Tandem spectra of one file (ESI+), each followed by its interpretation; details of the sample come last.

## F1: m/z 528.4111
peaks = [(57.0705, 32, "C4H9+"), (60.0450, 12), (68.9722, 4), (70.9039, 4), (71.0860, 27, "C5H11+"), (73.0652, 5, "C4H9O+"), (74.0970, 91), (80.9484, 5), (81.0705, 5, "C6H9+"), (83.0857, 8, "C6H11+"), (85.1015, 27, "C6H13+"), (87.0445, 7, "C4H7O2+"), (89.0602, 100, "C4H9O2+"), (90.0632, 5), (93.0705, 8, "C7H9+"), (107.0860, 6, "C8H11+"), (109.1013, 9, "C8H13+"), (133.0859, 29, "C6H13O3+"), (135.1169, 10, "C10H15+"), (177.1120, 6, "C8H17O4+")]
What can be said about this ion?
The ion is C26H58NO9+. Class: Organooxygen compounds. Estimated probability 0.96. Observed at 8.9 min.

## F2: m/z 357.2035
peaks = [(60.0451, 6), (74.0970, 14), (81.0706, 2, "C6H9+"), (90.9770, 2), (95.0859, 3, "C7H11+"), (107.0855, 2, "C8H11+"), (109.1016, 4, "C8H13+"), (121.1012, 4, "C9H13+"), (123.1172, 2, "C9H15+"), (133.1014, 2, "C10H13+"), (135.1163, 3, "C10H15+"), (145.1011, 3, "C11H13+"), (147.1173, 6, "C11H15+"), (159.1170, 2, "C12H15+ (loss of C8H15NaO4)"), (161.1329, 2, "C12H17+ (loss of C8H13NaO4)"), (167.1063, 1, "C10H15O2+ (loss of C10H15NaO2)"), (173.1326, 2, "C13H17+ (loss of C7H13NaO4)"), (193.1234, 1, "C12H17O2+ (loss of C8H13NaO2)"), (199.1484, 3, "C15H19+ (loss of C5H11NaO4)"), (255.2106, 18, "C19H27+ (loss of CH3NaO4)"), (301.2160, 7), (357.2034, 100, "C20H30NaO4+ precursor")]
What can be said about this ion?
Ion C20H30NaO4+, likely [M+Na]+ of C20H30O4; structure open. Estimated probability 0.91. Observed at 8.7 min.

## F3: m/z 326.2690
peaks = [(55.0550, 9, "C4H7+"), (57.0705, 15, "C4H9+"), (60.0451, 100, "C2H6NO+"), (67.0549, 12, "C5H7+"), (69.0705, 36, "C5H9+"), (74.0970, 41, "C4H12N+"), (81.0702, 14, "C6H9+"), (83.0860, 22, "C6H11+"), (89.0602, 9), (95.0857, 30, "C7H11+"), (97.1013, 13, "C7H13+"), (98.9844, 11), (109.1011, 17, "C8H13+"), (111.1173, 10, "C8H15+"), (179.1423, 9, "C12H19O+ (loss of C7H17NO2)"), (197.1329, 43), (207.1162, 36), (219.1922, 30), (249.1630, 16), (266.1900, 51), (267.1954, 10), (284.2010, 13)]
Which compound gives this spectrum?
The ion is C19H36NO3+. Estimated probability 0.99. Observed at 8.5 min.

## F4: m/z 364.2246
peaks = [(57.0706, 4, "C4H9+"), (59.0498, 3, "C3H7O+"), (60.0449, 3, "C2H6NO+"), (74.0970, 31, "C4H12N+"), (80.9488, 2), (90.9773, 3), (109.1013, 3, "C8H13+"), (135.1167, 3, "C10H15+"), (171.1197, 3), (236.8412, 2), (269.1912, 3), (361.1299, 2), (364.2243, 100, "C19H35KNO3+ precursor")]
Identity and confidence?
The ion is C19H35KNO3+. Another ion of the same compound would help confirm this. Estimated probability 0.95. Observed at 8.6 min.

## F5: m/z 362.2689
peaks = [(60.0450, 66), (74.0971, 32), (81.0704, 18, "C6H9+"), (90.9771, 20), (95.0859, 21, "C7H11+"), (107.0858, 20, "C8H11+"), (109.1014, 57, "C8H13+"), (121.1014, 21, "C9H13+"), (123.1170, 62, "C9H15+"), (133.1010, 30, "C10H13+"), (135.1171, 32, "C10H15+"), (147.1167, 26, "C11H15+"), (149.1324, 67, "C11H17+"), (179.1066, 22, "C11H15O2+ (loss of C11H21NO)"), (193.1221, 32, "C12H17O2+ (loss of C10H19NO)"), (201.1638, 42, "C15H21+ (loss of C7H15NO3)"), (217.9050, 23), (257.2264, 100, "C19H29+ (loss of C3H7NO3)"), (258.2303, 26), (303.2315, 80, "C20H31O2+ (loss of C2H5NO)"), (304.2350, 22), (362.2696, 54, "C22H36NO3+ precursor")]
Identity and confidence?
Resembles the [M+CH3CN+H]+ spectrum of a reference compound (C=CC1(C)C=C2C(O)CC3C(C)(C(=O)O)CCCC3(C)C2CC1, m/z 360.2533); the precursor differs by +H2. Ion C22H36NO3+, neutral C20H32O3. The scaffold is a hypothesis. Observed at 8.0 min.

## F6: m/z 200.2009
peaks = [(57.0342, 4, "C3H5O+ (loss of C9H21N)"), (57.0705, 13, "C4H9+ (loss of C8H17NO)"), (69.0704, 4, "C5H9+ (loss of C7H17NO)"), (71.0861, 4, "C5H11+ (loss of C7H15NO)"), (74.0604, 6, "C3H8NO+ (loss of C9H18)"), (74.0969, 3, "C4H12N+ (loss of C8H14O)"), (81.0702, 3, "C6H9+ (loss of C6H17NO)"), (83.0862, 2, "C6H11+ (loss of C6H15NO)"), (88.0761, 18, "C4H10NO+ (loss of C8H16)"), (95.0495, 3), (95.0858, 3, "C7H11+ (loss of C5H15NO)"), (102.0917, 12, "C5H12NO+ (loss of C7H14)"), (109.0650, 4), (116.1073, 4, "C6H14NO+ (loss of C6H12)"), (119.0857, 4), (128.9505, 3), (131.0858, 2), (143.0850, 3), (145.1014, 4), (159.1168, 2), (185.1320, 3), (200.2008, 100, "C12H26NO+ precursor")]
What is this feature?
Ion C12H26NO+, likely [M+H]+ of C12H25NO; structure open. Class: Fatty Acyls. Estimated probability 0.91. Observed at 8.6 min.
Ranked candidates for C12H25NO [M+H]+: Dodecanamide, CCCCCCCCCCCC(N)=O, p=38%; N,N-Dimethyldecanamide, CCCCCCCCCC(=O)N(C)C, p=6%; none of these, p=56%

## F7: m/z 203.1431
peaks = [(69.0705, 82, "C5H9+ (loss of C9H10O)"), (81.0704, 20, "C6H9+ (loss of C8H10O)"), (93.0701, 12, "C7H9+ (loss of C7H10O)"), (95.0495, 41, "C6H7O+ (loss of C8H12)"), (95.0860, 22, "C7H11+ (loss of C7H8O)"), (97.0652, 21, "C6H9O+ (loss of C8H10)"), (105.0700, 36, "C8H9+ (loss of C6H10O)"), (107.0859, 26, "C8H11+ (loss of C6H8O)"), (119.0857, 41, "C9H11+ (loss of C5H8O)"), (121.1012, 16, "C9H13+ (loss of C5H6O)"), (131.0857, 19, "C10H11+ (loss of C4H8O)"), (133.1011, 25, "C10H13+ (loss of C4H6O)"), (143.0855, 34, "C11H11+ (loss of C3H8O)"), (145.1015, 35, "C11H13+ (loss of C3H6O)"), (157.1011, 65, "C12H13+ (loss of C2H6O)"), (159.1169, 52, "C12H15+ (loss of C2H4O)"), (161.0961, 18, "C11H13O+ (loss of C3H6)"), (170.1089, 24, "C13H14+•"), (173.1326, 13, "C13H17+ (loss of CH2O)"), (175.1478, 16, "C13H19+ (loss of CO)"), (185.1326, 37, "C14H17+ (loss of H2O)"), (203.1430, 100, "C14H19O+ precursor")]
What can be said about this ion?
The ion is C14H19O+. Estimated probability 1.00. Observed at 8.2 min.

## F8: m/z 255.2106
peaks = [(55.0548, 12, "C4H7+"), (57.0704, 14, "C4H9+ (loss of C15H18)"), (69.0705, 24, "C5H9+ (loss of C14H18)"), (83.0862, 21, "C6H11+ (loss of C13H16)"), (97.1013, 11, "C7H13+ (loss of C12H14)"), (109.1011, 10, "C8H13+ (loss of C11H14)"), (117.0700, 27, "C9H9+ (loss of C10H18)"), (129.0695, 14, "C10H9+ (loss of C9H18)"), (131.0860, 21, "C10H11+ (loss of C9H16)"), (133.1011, 8, "C10H13+ (loss of C9H14)"), (140.0680, 9), (143.0850, 14, "C11H11+ (loss of C8H16)"), (157.1013, 14, "C12H13+ (loss of C7H14)"), (159.1168, 100, "C12H15+ (loss of C7H12)"), (160.1196, 14), (171.1164, 12, "C13H15+ (loss of C6H12)"), (173.1325, 84, "C13H17+ (loss of C6H10)"), (174.1356, 14), (185.1325, 80, "C14H17+ (loss of C5H10)"), (186.1355, 12), (199.1489, 21, "C15H19+ (loss of C4H8)"), (255.2103, 22, "C19H27+ precursor")]
Best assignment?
The ion is C19H27+. Estimated probability 1.00. Observed at 8.7 min.
Ranked candidates: 18-Norabieta-8,11,13-trien-4-ol, CC(C)c1ccc2c(c1)CCC1C(C)(O)CCCC21C as [M+H-H2O]+, p=38%; C=C1CCCC2(C)c3ccc(C(C)C)cc3CCC12 as [M+H]+, p=17%; CC1=CCC2(C)c3ccc(C(C)C)cc3CCC2C1 as [M+H]+, p=4%; none of these, p=41%

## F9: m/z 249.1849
peaks = [(59.0498, 7, "C3H7O+ (loss of C13H18O)"), (69.0703, 5, "C5H9+ (loss of C11H16O2)"), (71.0497, 25, "C4H7O+ (loss of C12H18O)"), (81.0702, 6, "C6H9+ (loss of C10H16O2)"), (95.0858, 7, "C7H11+ (loss of C9H14O2)"), (104.1073, 4), (107.0860, 5, "C8H11+ (loss of C8H14O2)"), (109.1012, 5, "C8H13+ (loss of C8H12O2)"), (121.1013, 36, "C9H13+ (loss of C7H12O2)"), (133.1013, 4, "C10H13+ (loss of C6H12O2)"), (135.1167, 9, "C10H15+ (loss of C6H10O2)"), (147.1162, 5, "C11H15+ (loss of C5H10O2)"), (149.0961, 4, "C10H13O+ (loss of C6H12O)"), (161.1328, 4, "C12H17+ (loss of C4H8O2)"), (163.1118, 8, "C11H15O+ (loss of C5H10O)"), (177.1268, 4, "C12H17O+ (loss of C4H8O)"), (179.1429, 44, "C12H19O+ (loss of C4H6O)"), (180.1460, 6), (191.1790, 7, "C14H23+ (loss of C2H2O2)"), (203.1793, 5, "C15H23+ (loss of CH2O2)"), (231.1742, 10, "C16H23O+ (loss of H2O)"), (249.1848, 100, "C16H25O2+ precursor")]
Best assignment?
Ion C16H25O2+, likely [M+H]+ of C16H24O2; structure open. Estimated probability 0.90. Observed at 8.1 min.

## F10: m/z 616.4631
peaks = [(57.0706, 31, "C4H9+"), (71.0861, 29, "C5H11+"), (73.0653, 9, "C4H9O+"), (74.0970, 40), (81.0701, 4), (83.0864, 4), (85.1017, 25, "C6H13+"), (87.0444, 8, "C4H7O2+"), (89.0602, 100, "C4H9O2+"), (90.0636, 4), (90.9771, 6), (117.0907, 6, "C6H13O2+"), (121.1008, 4), (133.0859, 29, "C6H13O3+"), (177.1123, 7, "C8H17O4+"), (219.0764, 11), (219.1023, 7, "C13H15O3+"), (229.2178, 4), (238.7707, 4), (291.1463, 4), (380.4514, 4), (565.8606, 4)]
Identity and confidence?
The ion is C30H66NO11+. Class: Organooxygen compounds. Estimated probability 0.99. Observed at 8.9 min.

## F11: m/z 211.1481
peaks = [(69.0703, 3), (71.0497, 3), (81.0702, 3), (88.0760, 2), (95.0857, 4), (123.0804, 9), (141.0691, 4, "C11H9+ (loss of C5H10)"), (143.0853, 3), (153.0901, 7), (155.0854, 100, "C12H11+ (loss of C4H8)"), (156.0889, 15), (169.1015, 12, "C13H13+ (loss of C3H6)"), (183.1162, 2), (211.1496, 21, "C16H19+ precursor")]
Identity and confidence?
The ion is C16H19+. Estimated probability 0.99. Observed at 8.0 min.

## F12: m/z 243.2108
peaks = [(69.0704, 10, "C5H9+ (loss of C13H18)"), (81.0704, 34, "C6H9+ (loss of C12H18)"), (93.0703, 14, "C7H9+ (loss of C11H18)"), (95.0859, 47, "C7H11+ (loss of C11H16)"), (105.0702, 20, "C8H9+ (loss of C10H18)"), (107.0857, 22, "C8H11+ (loss of C10H16)"), (109.1015, 16, "C8H13+ (loss of C10H14)"), (119.0855, 22, "C9H11+ (loss of C9H16)"), (121.1012, 12, "C9H13+ (loss of C9H14)"), (131.0852, 11, "C10H11+ (loss of C8H16)"), (133.1013, 18, "C10H13+ (loss of C8H14)"), (135.1168, 12, "C10H15+ (loss of C8H12)"), (145.1008, 21, "C11H13+ (loss of C7H14)"), (147.1171, 23, "C11H15+ (loss of C7H12)"), (149.1328, 25, "C11H17+ (loss of C7H10)"), (159.1167, 27, "C12H15+ (loss of C6H12)"), (161.1324, 33, "C12H17+ (loss of C6H10)"), (173.1326, 46, "C13H17+ (loss of C5H10)"), (175.1478, 8, "C13H19+ (loss of C5H8)"), (187.1483, 40, "C14H19+ (loss of C4H8)"), (201.1642, 11, "C15H21+ (loss of C3H6)"), (243.2107, 100, "C18H27+ precursor")]
Annotation?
The ion is C18H27+. Estimated probability 1.00. Observed at 8.2 min.

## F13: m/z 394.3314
peaks = [(57.0704, 11, "C4H9+"), (69.0772, 3), (74.0970, 100, "C4H12N+"), (80.9483, 11), (81.0699, 4), (95.0857, 5, "C7H11+"), (107.0852, 6, "C8H11+"), (135.1155, 4), (147.1161, 4, "C11H15+"), (187.1113, 7, "C13H15O+"), (303.3341, 6), (318.3607, 4), (326.0764, 4)]
What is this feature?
The ion is C24H44NO3+. Estimated probability 0.99. Observed at 8.8 min.

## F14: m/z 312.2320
peaks = [(60.0451, 67, "C2H6NO+"), (67.0549, 11, "C5H7+"), (69.0705, 28, "C5H9+"), (74.0971, 33, "C4H12N+"), (81.0702, 28, "C6H9+"), (83.0858, 12, "C6H11+"), (95.0857, 20, "C7H11+"), (107.0856, 13, "C8H11+"), (121.1012, 12, "C9H13+ (loss of C12H17NO)"), (147.0804, 11, "C10H11O+ (loss of C11H19N)"), (155.0855, 45, "C12H11+ (loss of C9H19NO)"), (156.0886, 12), (159.1167, 14, "C12H15+ (loss of C9H15NO)"), (183.1165, 13, "C14H15+ (loss of C7H15NO)"), (187.1112, 20, "C13H15O+ (loss of C8H15N)"), (197.1329, 33, "C15H17+ (loss of C6H13NO)"), (211.1483, 73, "C16H19+ (loss of C5H11NO)"), (212.1507, 11), (253.1948, 100, "C19H25+ (loss of C2H5NO)"), (254.1971, 18), (269.1894, 24, "C19H25O+ (loss of C2H5N)"), (312.2305, 13, "C21H30NO+ precursor")]
What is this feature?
The ion is C21H30NO+. Estimated probability 0.94. Observed at 8.0 min.

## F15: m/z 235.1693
peaks = [(55.0548, 9, "C4H7+ (loss of C11H16O2)"), (57.0706, 23, "C4H9+ (loss of C11H14O2)"), (81.0706, 7, "C6H9+ (loss of C9H14O2)"), (83.0863, 7, "C6H11+ (loss of C9H12O2)"), (90.9771, 8), (93.0704, 11, "C7H9+ (loss of C8H14O2)"), (95.0862, 9, "C7H11+ (loss of C8H12O2)"), (107.0859, 8, "C8H11+ (loss of C7H12O2)"), (109.1019, 10, "C8H13+ (loss of C7H10O2)"), (121.0655, 6, "C8H9O+ (loss of C7H14O)"), (121.1014, 26, "C9H13+ (loss of C6H10O2)"), (133.1010, 7, "C10H13+ (loss of C5H10O2)"), (137.0960, 13, "C9H13O+ (loss of C6H10O)"), (147.1166, 10, "C11H15+ (loss of C4H8O2)"), (179.1066, 100, "C11H15O2+ (loss of C4H8)"), (180.1099, 16), (189.0914, 6), (213.9228, 8), (235.1691, 81, "C15H23O2+ precursor")]
Identity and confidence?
Ion C15H23O2+, likely [M+H]+ of C15H22O2; structure open. Class: Prenol lipids. Estimated probability 0.98. Observed at 8.1 min.
Ranked candidates for C15H22O2 [M+H]+: 3,5-Ditert-butyl-4-hydroxybenzaldehyde, CC(C)(C)c1cc(C=O)cc(C(C)(C)C)c1O, p=48%; none of these, p=52%

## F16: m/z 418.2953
peaks = [(57.0705, 21, "C4H9+"), (61.9842, 2), (71.0861, 22, "C5H11+"), (74.0970, 100, "C4H12N+"), (75.1002, 4), (80.9482, 3), (85.1017, 10, "C6H13+"), (90.9768, 5), (149.0234, 17, "C8H5O3+"), (203.1057, 4), (345.2036, 6), (346.2100, 2)]
What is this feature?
The ion is C25H40NO4+. Estimated probability 0.98. Observed at 8.2 min.

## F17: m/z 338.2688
peaks = [(60.0451, 100, "C2H6NO+"), (67.0548, 50, "C5H7+"), (69.0705, 9, "C5H9+"), (79.0548, 8, "C6H7+"), (81.0704, 61, "C6H9+"), (83.0860, 6, "C6H11+"), (93.0704, 14, "C7H9+"), (95.0860, 48, "C7H11+"), (107.0859, 11, "C8H11+"), (109.1015, 17, "C8H13+"), (121.1013, 9, "C9H13+"), (123.1170, 11, "C9H15+"), (131.0856, 5, "C10H11+"), (135.1171, 13, "C10H15+"), (137.1324, 6, "C10H17+"), (149.0959, 12, "C10H13O+ (loss of C10H23NO2)"), (149.1327, 8, "C11H17+ (loss of C9H19NO3)"), (159.1168, 6, "C12H15+ (loss of C8H21NO3)"), (173.1323, 6, "C13H17+ (loss of C7H19NO3)"), (184.1331, 10, "C10H18NO2+ (loss of C10H18O)"), (279.2314, 5, "C18H31O2+ (loss of C2H5NO)"), (295.2037, 7)]
Which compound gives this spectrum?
The ion is C20H36NO3+. Estimated probability 1.00. Observed at 8.7 min.

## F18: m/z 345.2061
peaks = [(57.0706, 3), (74.0970, 10), (80.9481, 3), (81.0704, 4), (95.0857, 4, "C7H11+"), (107.0859, 3), (109.1011, 4), (121.1014, 3), (123.1175, 2), (147.0797, 3), (161.1330, 2), (163.1483, 2), (187.0749, 10, "C12H11O2+ (loss of C9H18O2)"), (203.1064, 100, "C13H15O2+ (loss of C8H14O2)"), (204.1100, 16), (215.1052, 7), (225.1278, 3), (229.1221, 10, "C15H17O2+ (loss of C6H12O2)"), (243.1380, 17, "C16H19O2+ (loss of C5H10O2)"), (243.1739, 9, "C17H23O+ (loss of C4H6O3)"), (285.1852, 15, "C19H25O2+ (loss of C2H4O2)"), (345.2033, 27, "C21H29O4+ precursor")]
Which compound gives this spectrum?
Ion C21H29O4+, likely [M+H]+ of C21H28O4; structure open. Class: Prenol lipids. Estimated probability 0.95. Observed at 8.2 min.

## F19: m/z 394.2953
peaks = [(57.0704, 13, "C4H9+"), (74.0970, 100, "C4H12N+"), (75.1003, 4), (80.9484, 4), (93.9262, 5), (137.1321, 5, "C10H17+"), (152.0704, 8, "C8H10NO2+"), (170.0804, 13, "C8H12NO3+"), (175.0289, 4), (179.9310, 4), (187.1115, 12, "C13H15O+"), (200.0932, 4), (218.1623, 20), (322.1846, 5), (376.2842, 28, "C23H38NO3+ (loss of H2O)"), (377.2867, 7)]
Which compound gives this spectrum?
The ion is C23H40NO4+. Estimated probability 0.91. Observed at 8.3 min.

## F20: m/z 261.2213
peaks = [(69.0703, 21, "C5H9+ (loss of C13H20O)"), (81.0705, 31, "C6H9+ (loss of C12H20O)"), (85.0654, 31, "C5H9O+ (loss of C13H20)"), (95.0860, 54, "C7H11+ (loss of C11H18O)"), (105.0701, 18, "C8H9+ (loss of C10H20O)"), (107.0857, 41, "C8H11+ (loss of C10H18O)"), (109.0651, 51, "C7H9O+ (loss of C11H20)"), (109.1014, 34, "C8H13+ (loss of C10H16O)"), (119.0858, 31, "C9H11+ (loss of C9H18O)"), (121.1011, 37, "C9H13+ (loss of C9H16O)"), (123.0801, 21, "C8H11O+ (loss of C10H18)"), (133.1012, 29, "C10H13+ (loss of C8H16O)"), (135.1168, 22, "C10H15+ (loss of C8H14O)"), (147.1164, 22, "C11H15+ (loss of C7H14O)"), (149.1323, 23, "C11H17+ (loss of C7H12O)"), (161.1326, 28, "C12H17+ (loss of C6H12O)"), (163.1480, 23, "C12H19+ (loss of C6H10O)"), (173.1318, 28, "C13H17+ (loss of C5H12O)"), (187.1481, 35, "C14H19+ (loss of C4H10O)"), (203.1796, 42, "C15H23+ (loss of C3H6O)"), (243.2109, 75, "C18H27+ (loss of H2O)"), (261.2209, 100, "C18H29O+ precursor")]
Identity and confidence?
The ion is C18H29O+. Estimated probability 1.00. Observed at 8.2 min.

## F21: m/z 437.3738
peaks = [(57.0707, 10, "C4H9+"), (63.0131, 5), (74.0970, 100, "C4H12N+"), (82.0019, 4), (90.9770, 5), (121.0753, 6, "C7H9N2+"), (133.1013, 5, "C10H13+"), (149.0232, 11, "C8H5O3+"), (161.1321, 5, "C12H17+"), (193.0497, 46), (205.1585, 27, "C14H21O+"), (206.1621, 6), (214.0102, 6)]
Best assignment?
The ion is C26H49N2O3+. Another ion of the same compound would help confirm this. Estimated probability 0.95. Observed at 8.0 min.

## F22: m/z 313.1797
peaks = [(81.0703, 5, "C6H9+"), (93.0703, 18, "C7H9+"), (95.0858, 5, "C7H11+"), (105.0700, 5, "C8H9+"), (107.0859, 11, "C8H11+"), (119.0858, 4, "C9H11+ (loss of C11H14O3)"), (133.1012, 5, "C10H13+ (loss of C10H12O3)"), (145.0647, 21, "C10H9O+ (loss of C10H16O2)"), (145.1012, 6, "C11H13+ (loss of C9H12O3)"), (159.0803, 11, "C11H11O+ (loss of C9H14O2)"), (173.0965, 6), (185.0959, 5, "C13H13O+ (loss of C7H12O2)"), (187.1116, 7), (211.1115, 5, "C15H15O+ (loss of C5H10O2)"), (225.1272, 5, "C16H17O+ (loss of C4H8O2)"), (239.1791, 7, "C18H23+ (loss of C2H2O3)"), (249.1630, 11), (252.1507, 15), (267.1741, 100, "C19H23O+ (loss of CH2O2)"), (268.1777, 23), (269.1877, 9), (313.1795, 50, "C20H25O3+ precursor")]
Identity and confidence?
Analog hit: 7-hydroxy-1,4a-dimethyl-9-oxo-7-propan-2-yl-2,3,4,4b,5,6,10,10a-octahydrophenanthrene-1-carboxylic acid | CC(C)C1(O)C=C2C(=O)CC3C(C)(C(=O)O)CCCC3(C)C2CC1 | [M+H-H2O]+ | delta -4.0313 | -H4. Ion formula C20H25O3+. Treat the relationship as a lead only. Observed at 8.2 min.

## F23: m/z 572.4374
peaks = [(57.0705, 14, "C4H9+"), (71.0861, 6, "C5H11+"), (74.0970, 100), (81.0703, 3), (85.1017, 7, "C6H13+"), (89.0602, 26, "C4H9O2+"), (93.0706, 3), (95.0859, 3), (100.9504, 3), (109.1100, 3), (133.0863, 9, "C6H13O3+"), (135.1167, 4, "C10H15+"), (218.1647, 10), (218.1903, 5, "C15H24N+"), (303.3174, 3)]
Best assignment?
The ion is C28H62NO10+. Class: Organooxygen compounds. Estimated probability 1.00. Observed at 8.9 min.

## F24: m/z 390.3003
peaks = [(57.0704, 8, "C4H9+"), (63.9746, 3), (74.0970, 100), (80.9481, 3), (109.1017, 4), (111.0039, 3), (147.1163, 4), (149.0230, 8, "C8H5O3+"), (165.1272, 6, "C11H17O+"), (189.1272, 4, "C13H17O+"), (223.1931, 6), (271.2050, 25, "C19H27O+ (loss of C5H13NO2)"), (272.2083, 6), (303.3406, 3), (317.2098, 14), (345.2860, 4)]
What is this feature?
The ion is C24H40NO3+. Class: Prenol lipids. Estimated probability 0.99. Observed at 8.5 min.

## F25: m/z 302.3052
peaks = [(57.0706, 6, "C4H9+"), (67.0547, 2, "C5H7+"), (69.0704, 2, "C5H9+"), (70.0658, 8), (71.0861, 2, "C5H11+"), (81.0701, 4, "C6H9+"), (88.0761, 18), (90.9772, 6), (95.0856, 4, "C7H11+"), (102.0915, 4), (106.0865, 11), (107.0855, 2, "C8H11+ (loss of C10H29NO2)"), (109.1012, 4, "C8H13+ (loss of C10H27NO2)"), (113.0601, 2), (121.1011, 3, "C9H13+ (loss of C9H27NO2)"), (123.1169, 4, "C9H15+ (loss of C9H25NO2)"), (133.1012, 3), (135.1169, 3, "C10H15+ (loss of C8H25NO2)"), (149.1323, 3, "C11H17+ (loss of C7H23NO2)"), (219.1885, 3), (284.2946, 8, "C18H38NO+ (loss of H2O)"), (302.3051, 100, "C18H40NO2+ precursor")]
What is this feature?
The ion is C18H40NO2+. Estimated probability 1.00. Observed at 8.2 min.

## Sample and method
Source given for the study: environmental samples
Instrument: Q Exactive HF
Preparation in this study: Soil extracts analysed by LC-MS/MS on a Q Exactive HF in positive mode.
Method: positive mode LC-MS/MS, Q Exactive HF
Material: forest soil
Setting: forest
Dataset: Tuebingen Forest Soil Meta-Metabolome
Repository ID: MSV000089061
